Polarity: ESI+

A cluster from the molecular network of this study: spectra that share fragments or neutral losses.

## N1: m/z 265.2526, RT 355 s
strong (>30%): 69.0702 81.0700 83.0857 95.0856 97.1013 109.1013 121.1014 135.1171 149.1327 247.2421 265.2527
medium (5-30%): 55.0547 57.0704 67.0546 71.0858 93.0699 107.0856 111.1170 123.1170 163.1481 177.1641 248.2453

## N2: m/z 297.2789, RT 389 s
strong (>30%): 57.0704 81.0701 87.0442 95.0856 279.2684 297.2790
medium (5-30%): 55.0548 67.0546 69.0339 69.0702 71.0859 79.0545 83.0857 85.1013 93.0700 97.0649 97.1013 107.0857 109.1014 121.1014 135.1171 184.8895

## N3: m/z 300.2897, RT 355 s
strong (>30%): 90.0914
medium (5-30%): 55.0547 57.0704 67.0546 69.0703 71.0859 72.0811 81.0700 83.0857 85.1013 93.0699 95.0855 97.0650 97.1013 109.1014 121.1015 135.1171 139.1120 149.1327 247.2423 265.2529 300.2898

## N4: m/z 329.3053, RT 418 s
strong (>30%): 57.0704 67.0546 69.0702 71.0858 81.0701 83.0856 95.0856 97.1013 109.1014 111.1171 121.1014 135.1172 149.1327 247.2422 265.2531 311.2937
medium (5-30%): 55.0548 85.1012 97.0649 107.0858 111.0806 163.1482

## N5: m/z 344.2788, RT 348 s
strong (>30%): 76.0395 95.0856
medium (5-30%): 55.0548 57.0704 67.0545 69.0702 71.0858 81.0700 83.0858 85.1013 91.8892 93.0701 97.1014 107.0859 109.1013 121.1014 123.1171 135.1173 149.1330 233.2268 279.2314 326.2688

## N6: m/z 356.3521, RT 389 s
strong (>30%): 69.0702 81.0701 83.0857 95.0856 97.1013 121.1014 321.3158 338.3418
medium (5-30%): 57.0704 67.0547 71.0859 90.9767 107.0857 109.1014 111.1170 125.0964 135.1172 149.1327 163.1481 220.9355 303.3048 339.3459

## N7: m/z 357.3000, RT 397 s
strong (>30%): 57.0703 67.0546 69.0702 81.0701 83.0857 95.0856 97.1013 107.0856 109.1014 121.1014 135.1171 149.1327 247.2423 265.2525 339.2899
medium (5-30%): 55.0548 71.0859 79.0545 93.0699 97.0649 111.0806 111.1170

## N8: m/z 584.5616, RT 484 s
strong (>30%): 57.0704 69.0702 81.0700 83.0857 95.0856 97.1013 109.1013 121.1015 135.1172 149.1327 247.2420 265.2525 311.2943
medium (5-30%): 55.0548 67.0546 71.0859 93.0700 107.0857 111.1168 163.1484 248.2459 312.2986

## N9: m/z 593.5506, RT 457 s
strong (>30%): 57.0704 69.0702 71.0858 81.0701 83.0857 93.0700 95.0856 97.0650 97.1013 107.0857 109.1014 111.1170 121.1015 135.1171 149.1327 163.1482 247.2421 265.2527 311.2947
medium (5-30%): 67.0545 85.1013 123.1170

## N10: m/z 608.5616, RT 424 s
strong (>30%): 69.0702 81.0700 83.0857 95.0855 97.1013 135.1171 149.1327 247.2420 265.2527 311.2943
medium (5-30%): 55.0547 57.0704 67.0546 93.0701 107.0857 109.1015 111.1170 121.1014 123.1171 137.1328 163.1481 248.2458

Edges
N7 = N4 +CO (27.9947)
N7 = N1 +C3H8O3 (92.0474)
N9 = N4 +C18H32O (264.2453)
N8 = N4 +C16H33NO (255.2564)
N10 = N4 +C18H33NO (279.2563)
N2 = N1 +CH4O (32.0263)
N6 = N1 +C4H13NO (91.0995)
N3 = N1 +H5NO (35.0371)
N5 = N1 +CH5NO3 (79.0262)

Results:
N7: Lipid MG 18:1 (C21H40O4, [M+H]+); chains and positions are not fixed.
N4: Main product ions: 247.2422 C18H31+, 95.0856 C7H11+. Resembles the [M+H]+ spectrum of MG 18:1 (m/z 357.2999); the precursor differs by -CO. (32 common, 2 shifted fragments) Formula C20H40O3, [M+H]+.
N1: The ion is C18H33O+. Likely class: Fatty Acyls.
N9: The ion is C38H73O4+. Likely class: Fatty Acyls.
N8: Assigned ions: 311.2943 C20H39O2+, 265.2525 C18H33O+, 247.2420 C18H31+. C36H74NO4+; most likely C36H70O4 as [M+NH4]+. No structure assigned. Likely class: Fatty Acyls. (p = 0.99)
N10: The ion is C38H74NO4+.
N2: The ion is C19H37O2+.
N6: C22H46NO2+; most likely C22H45NO2 as [M+H]+. No structure assigned. Likely class: Fatty Acyls.
N3: Fragment formulas: 247.2423 C18H31+, 95.0855 C7H11+, 90.0914 C4H12NO+, 72.0811 C4H10N+, 71.0859 C5H11+, 57.0704 C4H9+. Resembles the [M+H]+ spectrum of FA 18:1 (m/z 283.2632); the precursor differs by +H3N. 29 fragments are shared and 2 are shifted. Ion formula C18H38NO2+. The scaffold is a hypothesis.
N5: The ion is C19H38NO4+. Likely class: Carboxylic acids and derivatives.
